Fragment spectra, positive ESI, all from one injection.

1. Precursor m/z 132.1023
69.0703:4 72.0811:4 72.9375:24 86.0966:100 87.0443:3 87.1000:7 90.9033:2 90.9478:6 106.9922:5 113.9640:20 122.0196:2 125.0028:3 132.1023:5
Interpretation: C6H14NO2+; most likely C6H13NO2 as [M+H]+. No structure assigned. Class: Carboxylic acids and derivatives. (p = 0.99). Retention time: 7 s.
Possible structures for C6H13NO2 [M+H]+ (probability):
  0.17 Leucine, CC(C)CC(N)C(=O)O
  0.12 Isoleucine, CCC(C)C(N)C(=O)O
  0.05 Norleucine, CCCCC(N)C(=O)O
  0.66 something else

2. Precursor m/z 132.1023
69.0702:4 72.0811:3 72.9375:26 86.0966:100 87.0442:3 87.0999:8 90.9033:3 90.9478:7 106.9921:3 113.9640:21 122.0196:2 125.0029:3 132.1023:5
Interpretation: C6H14NO2+; most likely C6H13NO2 as [M+H]+. No structure assigned. Class: Carboxylic acids and derivatives. (p = 0.99). Retention time: 51 s.
Possible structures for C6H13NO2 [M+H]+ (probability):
  0.17 Leucine, CC(C)CC(N)C(=O)O
  0.12 Isoleucine, CCC(C)C(N)C(=O)O
  0.05 Norleucine, CCCCC(N)C(=O)O
  0.66 something else

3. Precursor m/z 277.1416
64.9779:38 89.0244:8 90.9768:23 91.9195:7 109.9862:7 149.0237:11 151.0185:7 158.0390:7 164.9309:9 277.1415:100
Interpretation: Unknown. Retention time: 182 s.

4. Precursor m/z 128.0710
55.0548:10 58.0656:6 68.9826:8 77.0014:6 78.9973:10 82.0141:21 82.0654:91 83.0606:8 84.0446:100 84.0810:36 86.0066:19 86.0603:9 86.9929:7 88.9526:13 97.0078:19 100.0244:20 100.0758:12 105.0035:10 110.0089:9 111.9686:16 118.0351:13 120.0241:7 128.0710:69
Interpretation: Composition C6H10NO2+; not identified further. Class: Carboxylic acids and derivatives. (p = 1.00). Retention time: 213 s.

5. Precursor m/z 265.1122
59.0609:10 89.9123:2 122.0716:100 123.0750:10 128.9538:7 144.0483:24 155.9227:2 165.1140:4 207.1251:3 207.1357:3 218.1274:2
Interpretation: Assigned ions: 144.0483 C6H10NOS+, 122.0716 C6H8N3+, 59.0609 C2H7N2+. Composition C12H17N4OS+; not identified further. Class: Diazines. (p = 1.00). Retention time: 229 s.

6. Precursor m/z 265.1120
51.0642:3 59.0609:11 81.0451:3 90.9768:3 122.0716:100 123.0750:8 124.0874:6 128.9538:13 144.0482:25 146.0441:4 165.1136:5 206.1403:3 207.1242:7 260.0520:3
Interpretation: Peaks explained: 207.1242 C10H15N4O+, 144.0482 C6H10NOS+, 122.0716 C6H8N3+, 59.0609 C2H7N2+. Composition C12H17N4OS+; not identified further. Class: Diazines. (p = 1.00). Retention time: 239 s.

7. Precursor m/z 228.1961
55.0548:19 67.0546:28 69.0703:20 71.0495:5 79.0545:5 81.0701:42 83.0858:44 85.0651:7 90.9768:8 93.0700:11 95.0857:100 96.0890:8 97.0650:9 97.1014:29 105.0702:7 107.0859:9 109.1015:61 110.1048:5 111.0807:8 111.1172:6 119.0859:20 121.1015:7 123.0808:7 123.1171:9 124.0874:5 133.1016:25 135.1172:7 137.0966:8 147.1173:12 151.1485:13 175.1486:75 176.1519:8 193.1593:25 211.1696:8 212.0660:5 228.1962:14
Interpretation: Composition C13H26NO2+; not identified further. Class: Fatty Acyls. (p = 1.00). Retention time: 243 s.

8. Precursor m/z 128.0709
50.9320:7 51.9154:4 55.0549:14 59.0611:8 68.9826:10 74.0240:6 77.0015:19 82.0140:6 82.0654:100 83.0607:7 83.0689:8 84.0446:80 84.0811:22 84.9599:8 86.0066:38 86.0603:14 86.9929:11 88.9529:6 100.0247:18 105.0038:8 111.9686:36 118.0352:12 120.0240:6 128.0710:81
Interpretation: Composition C6H10NO2+; not identified further. Class: Carboxylic acids and derivatives. (p = 1.00). Retention time: 246 s.

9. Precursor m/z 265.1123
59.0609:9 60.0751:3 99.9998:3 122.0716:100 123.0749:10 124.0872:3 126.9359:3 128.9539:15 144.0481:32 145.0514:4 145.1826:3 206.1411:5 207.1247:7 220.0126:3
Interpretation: Composition C12H17N4OS+; not identified further. Class: Diazines. (p = 1.00). Retention time: 253 s.

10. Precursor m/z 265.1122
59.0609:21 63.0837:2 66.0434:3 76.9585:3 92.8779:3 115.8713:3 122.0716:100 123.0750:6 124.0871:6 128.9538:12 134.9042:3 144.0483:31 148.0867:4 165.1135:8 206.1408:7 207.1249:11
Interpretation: Composition C12H17N4OS+; not identified further. Class: Diazines. (p = 1.00). Retention time: 269 s.

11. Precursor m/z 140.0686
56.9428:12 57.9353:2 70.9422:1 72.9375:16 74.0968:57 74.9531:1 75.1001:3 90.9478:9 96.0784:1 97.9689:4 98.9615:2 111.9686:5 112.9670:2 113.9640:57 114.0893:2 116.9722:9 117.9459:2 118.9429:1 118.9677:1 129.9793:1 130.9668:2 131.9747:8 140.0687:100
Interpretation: Unassigned. Retention time: 309 s.

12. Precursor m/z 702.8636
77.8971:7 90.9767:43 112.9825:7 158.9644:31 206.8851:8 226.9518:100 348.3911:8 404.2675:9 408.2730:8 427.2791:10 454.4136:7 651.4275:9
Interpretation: Unassigned. Retention time: 311 s.

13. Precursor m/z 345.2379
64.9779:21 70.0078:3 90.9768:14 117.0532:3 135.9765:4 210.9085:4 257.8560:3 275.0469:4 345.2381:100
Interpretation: Unassigned. Retention time: 353 s.

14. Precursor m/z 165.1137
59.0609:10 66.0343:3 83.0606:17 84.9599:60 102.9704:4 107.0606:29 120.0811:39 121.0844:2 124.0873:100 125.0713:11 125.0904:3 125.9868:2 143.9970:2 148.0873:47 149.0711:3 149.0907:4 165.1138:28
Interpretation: Composition C8H13N4+; not identified further. (p = 1.00). Retention time: 359 s.

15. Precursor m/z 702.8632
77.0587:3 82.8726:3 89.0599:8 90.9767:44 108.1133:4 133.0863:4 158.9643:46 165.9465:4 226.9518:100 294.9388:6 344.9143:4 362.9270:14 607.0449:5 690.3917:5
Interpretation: Not annotated. Retention time: 368 s.

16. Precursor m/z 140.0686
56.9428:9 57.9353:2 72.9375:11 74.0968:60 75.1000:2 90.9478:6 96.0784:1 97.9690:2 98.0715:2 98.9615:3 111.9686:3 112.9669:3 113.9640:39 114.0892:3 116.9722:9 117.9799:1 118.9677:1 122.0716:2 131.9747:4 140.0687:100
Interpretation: No confident match or formula. Retention time: 371 s.

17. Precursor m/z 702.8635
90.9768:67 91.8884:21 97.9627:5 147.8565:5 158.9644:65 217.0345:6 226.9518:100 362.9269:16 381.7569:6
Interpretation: No annotation. Retention time: 378 s.

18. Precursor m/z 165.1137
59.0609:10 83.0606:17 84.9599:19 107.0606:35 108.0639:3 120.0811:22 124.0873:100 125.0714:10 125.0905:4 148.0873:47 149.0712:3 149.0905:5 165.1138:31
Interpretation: Composition C8H13N4+; not identified further. (p = 1.00). Retention time: 379 s.

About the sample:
Instrument: Q Exactive
Run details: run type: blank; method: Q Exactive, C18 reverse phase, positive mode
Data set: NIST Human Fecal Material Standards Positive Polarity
